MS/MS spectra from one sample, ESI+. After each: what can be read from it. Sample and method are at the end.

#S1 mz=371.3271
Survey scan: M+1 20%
355.070,3  285.011,8  268.264,100(C17H34NO+)  136.039,6  133.086,2  91.058,11  89.060,5  73.048,5
Identity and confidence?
Composition C21H43N2O3+; not identified further. (p = 1.00). RT 0.7 min.

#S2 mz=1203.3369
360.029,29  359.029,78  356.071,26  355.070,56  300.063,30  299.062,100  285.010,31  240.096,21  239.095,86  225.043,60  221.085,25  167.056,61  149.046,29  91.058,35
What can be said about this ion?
Unassigned. RT 0.7 min.

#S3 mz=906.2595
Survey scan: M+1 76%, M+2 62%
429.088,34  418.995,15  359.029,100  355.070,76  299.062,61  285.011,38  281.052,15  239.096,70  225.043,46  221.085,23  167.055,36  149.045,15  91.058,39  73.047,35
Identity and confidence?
No annotation. RT 1.0 min.

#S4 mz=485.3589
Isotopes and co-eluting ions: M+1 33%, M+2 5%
485.359,100(C26H49N2O6+ precursor)  424.306,2  385.271,7(C20H37N2O5+)  345.240,2  302.196,18  202.108,4(C9H16NO4+)  184.170,31(C11H22NO+)  128.107,6(C7H14NO+)  123.117,6(C9H15+)  102.092,82(C5H12NO+)  84.081,3
What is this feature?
Ion C26H49N2O6+, likely [M+H]+ of C26H48N2O6; structure open. Class: Piperidines. (p = 0.99). RT 1.1 min.
Possible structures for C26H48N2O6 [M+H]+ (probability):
- 49% CC1(C)CC(OC(=O)CCC(=O)OC2CC(C)(C)N(CCO)C(C)(C)C2)CC(C)(C)N1CCO
- 5% CCON1C(C)(C)CC(OC(=O)CCC(=O)OC2CC(C)(C)N(OCC)C(C)(C)C2)CC1(C)C
- 46% something else

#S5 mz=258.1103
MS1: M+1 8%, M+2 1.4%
258.110,21(C8H21NO6P+ precursor)  184.074,7(C5H15NO4P+ (loss of C3H6O2))  125.000,7(C2H6O4P+)  104.107,100(C5H14NO+)  86.097,5(C5H12N+)
What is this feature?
[M+H]+ of Glycero-3-phosphocholine (C8H20NO6P); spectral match. C[N+](C)(C)CCOP(=O)([O-])OCC(O)CO. (Glycerophospholipids). RT 1.1 min.

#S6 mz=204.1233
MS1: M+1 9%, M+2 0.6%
204.123,88(C9H18NO4+ precursor)  145.050,28(C6H9O4+ (loss of C3H9N))  144.102,5(C7H14NO2+ (loss of C2H4O2))  85.029,100(C4H5O2+)  60.082,23(C3H10N+)
What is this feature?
Composition C9H18NO4+; not identified further. Class: Carboxylic acids and derivatives. (p = 1.00). RT 1.1 min.

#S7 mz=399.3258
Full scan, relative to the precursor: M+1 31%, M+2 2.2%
399.326,100(C27H43O2+ precursor)  255.211,7(C19H27+)  253.195,8(C19H25+)  227.180,7(C17H23+)  213.164,10(C16H21+)  199.148,7(C15H19+)  173.133,6(C13H17+)  159.117,14(C12H15+)  147.117,5(C11H15+)  145.101,14(C11H13+)  109.102,9(C8H13+)  107.086,5(C8H11+)  95.086,8(C7H11+)  81.070,7(C6H9+)
Which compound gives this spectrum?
Composition C27H43O2+; not identified further. Class: Steroids and steroid derivatives. May be an in-source fragment. (p = 1.00). RT 1.3 min.

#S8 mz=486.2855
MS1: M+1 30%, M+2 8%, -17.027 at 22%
105.071,6(C8H9+)  100.113,100  83.086,8(C6H11+)
What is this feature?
Level 4: C28H40NO6+. RT 1.4 min.

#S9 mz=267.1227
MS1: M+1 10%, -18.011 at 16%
267.121,9(C14H19O5+ precursor)  147.065,10(C6H11O4+)  129.055,13(C6H9O3+)  121.065,100(C8H9O+)  119.049,40(C8H7O+)  111.045,15(C6H7O2+)  105.070,8(C8H9+)  93.070,21(C7H9+)  91.040,15(C3H7O3+)  85.029,18(C4H5O2+)  83.050,18(C5H7O+)  69.034,53(C4H5O+)  61.029,17(C2H5O2+)  57.034,21(C3H5O+)
Which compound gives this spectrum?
Composition C14H19O5+; not identified further. (p = 1.00). RT 1.4 min.

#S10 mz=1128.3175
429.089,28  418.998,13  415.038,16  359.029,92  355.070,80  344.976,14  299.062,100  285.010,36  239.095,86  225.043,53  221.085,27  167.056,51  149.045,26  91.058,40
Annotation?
Unassigned. RT 1.4 min.

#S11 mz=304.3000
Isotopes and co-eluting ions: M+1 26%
304.300,100(C21H38N+ precursor)  212.237,21(C14H30N+ (loss of C7H8))  161.132,1  123.117,1  123.081,2  121.101,1  109.102,1  95.086,1  91.055,24(C7H7+)  69.071,1  58.066,7(C3H8N+)
Which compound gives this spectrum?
Composition C21H38N+; not identified further. Class: Benzene and substituted derivatives. (p = 1.00). RT 1.7 min.

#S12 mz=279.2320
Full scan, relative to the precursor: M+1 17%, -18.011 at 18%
279.232,100(C18H31O2+ precursor)  261.221,18(C18H29O+ (loss of H2O))  219.057,16  193.159,14(C13H21O+ (loss of C5H10O))  151.112,15(C10H15O+)  149.133,13(C11H17+)  139.112,19(C9H15O+)  137.096,68(C9H13O+)  123.117,13(C9H15+)  121.102,20(C9H13+)  111.081,11(C7H11O+)  109.102,27(C8H13+)  95.086,16(C7H11+)  69.071,18(C5H9+)
What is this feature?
Composition C18H31O2+; not identified further. (p = 0.99). RT 1.8 min.

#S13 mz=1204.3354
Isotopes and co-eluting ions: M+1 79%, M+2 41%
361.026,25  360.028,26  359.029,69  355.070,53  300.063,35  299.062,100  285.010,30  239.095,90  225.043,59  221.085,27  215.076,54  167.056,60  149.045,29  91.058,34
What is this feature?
No annotation. RT 1.9 min.

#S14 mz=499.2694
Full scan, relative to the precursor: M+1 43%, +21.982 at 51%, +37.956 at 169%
215.210,11  215.184,4  171.101,4(C9H15O3+)  153.091,8(C9H13O2+)  147.081,100(C10H11O+)  133.101,62(C10H13+)  123.081,6(C8H11O+)  119.086,9(C9H11+)  111.081,5(C7H11O+)  105.070,3  91.055,7(C7H7+)  85.065,4(C5H9O+)  81.070,2  81.034,8(C5H5O+)
What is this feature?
Composition C29H39O7+; not identified further. (p = 0.95). RT 2.0 min.

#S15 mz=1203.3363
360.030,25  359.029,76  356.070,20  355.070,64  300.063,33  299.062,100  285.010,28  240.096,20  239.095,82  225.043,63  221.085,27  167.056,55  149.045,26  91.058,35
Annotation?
No confident match or formula. RT 2.1 min.

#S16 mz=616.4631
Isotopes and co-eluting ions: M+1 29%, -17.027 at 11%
215.066,30  185.190,4(C12H25O+)  184.074,5  177.112,14(C8H17O4+)  141.164,4  133.086,44(C6H13O3+)  117.092,5(C6H13O2+)  89.060,100(C4H9O2+)  87.045,6(C4H7O2+)  85.102,25(C6H13+)  73.065,9(C4H9O+)  71.086,21(C5H11+)  60.902,4  57.071,19(C4H9+)
What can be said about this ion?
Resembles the [M+NH4]+ spectrum of Polidocanol (CCCCCCCCCCCCOCCOCCOCCOCCOCCOCCOCCOCCOCCO, m/z 600.4681); the precursor differs by +O. So [M+NH4]+ of C30H62O11. Treat the relationship as a lead only. RT 2.1 min.

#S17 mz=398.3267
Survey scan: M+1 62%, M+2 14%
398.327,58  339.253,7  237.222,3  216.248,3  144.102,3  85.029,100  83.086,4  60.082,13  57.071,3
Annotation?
Not annotated. RT 2.2 min.

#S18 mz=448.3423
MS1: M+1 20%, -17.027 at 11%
448.344,100(C27H46NO4+ precursor)  144.102,6(C7H14NO2+)  135.117,6(C10H15+)  121.102,11(C9H13+)  109.102,9(C8H13+)  107.086,9(C8H11+)  95.086,18(C7H11+)  93.070,11(C7H9+)  85.029,91(C4H5O2+)  81.071,17(C6H9+)  79.055,6(C6H7+)  69.071,7(C5H9+)  67.055,14(C5H7+)  60.082,25(C3H10N+)
Which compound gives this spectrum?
Lipid CAR 20:4 (C27H45NO4, [M+H]+), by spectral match. The chain is known only by its carbons and double bonds. Class: acylcarnitine. RT 2.2 min.

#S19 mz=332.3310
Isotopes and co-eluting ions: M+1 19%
332.331,100(C23H42N+ precursor)  312.105,1  292.099,1  240.269,20(C16H34N+ (loss of C7H8))  217.034,2  119.086,1(C9H11+)  91.055,23(C7H7+)  58.066,8(C3H8N+)
Annotation?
[M]+ of C23H42N: Benzyl-dimethyl-tetradecylammonium, CCCCCCCCCCCCCC[N+](C)(C)Cc1ccccc1, or an isomer much like it. Class: Benzene and substituted derivatives. (p = 0.95). RT 2.3 min.
Possible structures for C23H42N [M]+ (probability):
- 95% Benzyl-dimethyl-tetradecylammonium, CCCCCCCCCCCCCC[N+](C)(C)Cc1ccccc1
- 5% something else

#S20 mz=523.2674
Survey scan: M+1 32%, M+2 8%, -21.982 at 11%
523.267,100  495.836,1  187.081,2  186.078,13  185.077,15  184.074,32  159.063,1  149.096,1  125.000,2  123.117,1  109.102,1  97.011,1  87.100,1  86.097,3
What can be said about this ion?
Not annotated. RT 2.4 min.

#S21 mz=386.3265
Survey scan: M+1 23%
386.327,68(C22H44NO4+ precursor)  327.253,12(C19H35O4+ (loss of C3H9N))  119.086,6(C9H11+)  107.086,5(C8H11+)  105.070,54(C8H9+)  95.086,8(C7H11+)  94.074,5  93.071,12(C7H9+)  91.055,11(C7H7+)  85.029,100(C4H5O2+)  81.071,11(C6H9+)  79.055,13(C6H7+)  67.055,15(C5H7+)  60.082,13(C3H10N+)
Identity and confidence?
[M+H]+ of CAR 15:0, C22H43NO4 (rule-based lipid annotation). Branching and the place of the chain on the backbone are not determined. RT 2.5 min.

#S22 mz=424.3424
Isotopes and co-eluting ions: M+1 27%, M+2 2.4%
424.343,75(C25H46NO4+ precursor)  216.011,5  144.102,4(C7H14NO2+)  109.102,2  97.102,4(C7H13+)  95.086,3  85.029,100(C4H5O2+)  83.086,6(C6H11+)  81.070,3  69.071,9(C5H9+)  60.082,17(C3H10N+)  55.055,4
What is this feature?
Composition C25H46NO4+; not identified further. Class: Fatty Acyls. (p = 1.00). RT 2.5 min.

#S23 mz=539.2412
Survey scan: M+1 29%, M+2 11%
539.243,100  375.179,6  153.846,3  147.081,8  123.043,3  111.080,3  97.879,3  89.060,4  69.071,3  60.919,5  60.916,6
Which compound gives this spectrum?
Not annotated. RT 2.6 min.

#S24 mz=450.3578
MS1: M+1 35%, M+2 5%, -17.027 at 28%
450.360,100(C27H48NO4+ precursor)  422.806,4  144.102,7(C7H14NO2+)  137.133,5(C10H17+)  123.117,11(C9H15+)  121.101,4  109.102,21(C8H13+)  95.086,28(C7H11+)  85.029,97(C4H5O2+)  83.086,4(C6H11+)  81.071,26(C6H9+)  69.071,6(C5H9+)  67.055,16(C5H7+)  60.082,25(C3H10N+)
Which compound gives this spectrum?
Composition C27H48NO4+; not identified further. Class: Fatty Acyls. (p = 1.00). RT 2.7 min.

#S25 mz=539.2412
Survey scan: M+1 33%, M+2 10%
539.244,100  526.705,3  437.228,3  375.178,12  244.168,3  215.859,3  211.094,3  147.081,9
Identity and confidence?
No annotation. RT 2.8 min.

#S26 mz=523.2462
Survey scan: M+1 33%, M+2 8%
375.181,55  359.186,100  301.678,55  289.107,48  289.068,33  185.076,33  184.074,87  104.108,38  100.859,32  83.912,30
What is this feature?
Not annotated. RT 2.8 min.

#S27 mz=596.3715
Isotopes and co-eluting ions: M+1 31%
596.377,3(C32H55NO7P+ precursor)  578.360,2  215.129,6(C11H19O4+)  184.074,100(C5H15NO4P+)  125.000,3  104.107,29(C5H14NO+)  86.097,9(C5H12N+)  60.082,3
Identity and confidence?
[M+H]+ of LPC 24:6, C32H54NO7P (rule-based lipid annotation). The chain is known only by its carbons and double bonds. RT 2.9 min.

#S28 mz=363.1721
363.175,11(C20H28O4P+ precursor)  343.137,3  318.301,4  307.110,49  251.047,100(C12H12O4P+)  137.096,7(C9H13O+)  120.102,24  109.102,5(C8H13+)  102.092,6  95.086,4(C7H11+)  88.077,3  75.045,4  69.071,3  57.071,22(C4H9+)
Best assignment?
Composition C20H28O4P+; not identified further. Class: Organic phosphoric acids and derivatives. May be an in-source fragment. (p = 0.96). RT 3.0 min.

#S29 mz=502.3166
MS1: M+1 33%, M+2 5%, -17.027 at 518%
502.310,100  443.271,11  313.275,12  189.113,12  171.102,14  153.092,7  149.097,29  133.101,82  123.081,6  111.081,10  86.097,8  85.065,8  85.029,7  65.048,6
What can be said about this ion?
Unknown. RT 3.0 min.

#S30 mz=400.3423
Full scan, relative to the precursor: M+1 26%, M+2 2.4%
400.343,62(C23H46NO4+ precursor)  341.269,10(C20H37O4+ (loss of C3H9N))  239.238,3  215.169,7  144.102,3  85.029,100(C4H5O2+)  60.082,12(C3H10N+)
Annotation?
Composition C23H46NO4+; not identified further. Class: Fatty Acyls. (p = 1.00). RT 3.1 min.

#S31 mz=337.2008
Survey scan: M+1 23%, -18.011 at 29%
171.102,15(C9H15O3+)  153.091,19(C9H13O2+)  151.016,13  149.096,92(C10H13O+)  133.101,21(C10H13+)  111.081,28(C7H11O+)  109.065,15(C7H9O+)  95.086,13(C7H11+)  85.065,20(C5H9O+)  83.050,100(C5H7O+)  81.070,23(C6H9+)  69.071,13(C5H9+)  57.071,13(C4H9+)  55.055,14(C4H7+)
What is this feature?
Composition C19H29O5+; not identified further. May be an in-source fragment. (p = 0.99). RT 3.1 min.

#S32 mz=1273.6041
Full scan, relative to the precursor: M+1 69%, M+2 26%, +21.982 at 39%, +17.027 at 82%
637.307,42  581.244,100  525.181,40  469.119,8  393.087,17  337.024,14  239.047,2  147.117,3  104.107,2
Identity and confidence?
Unassigned. RT 3.1 min.

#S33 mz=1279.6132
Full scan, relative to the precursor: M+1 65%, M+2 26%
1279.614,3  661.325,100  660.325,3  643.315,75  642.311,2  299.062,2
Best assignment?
Not annotated. RT 3.2 min.

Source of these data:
Sample origin: Danio rerio
MS platform: Thermo Q Exactive HF-X Orbitrap
Time: 4 weeks
Genotype: wild type
Material: muscle
Method: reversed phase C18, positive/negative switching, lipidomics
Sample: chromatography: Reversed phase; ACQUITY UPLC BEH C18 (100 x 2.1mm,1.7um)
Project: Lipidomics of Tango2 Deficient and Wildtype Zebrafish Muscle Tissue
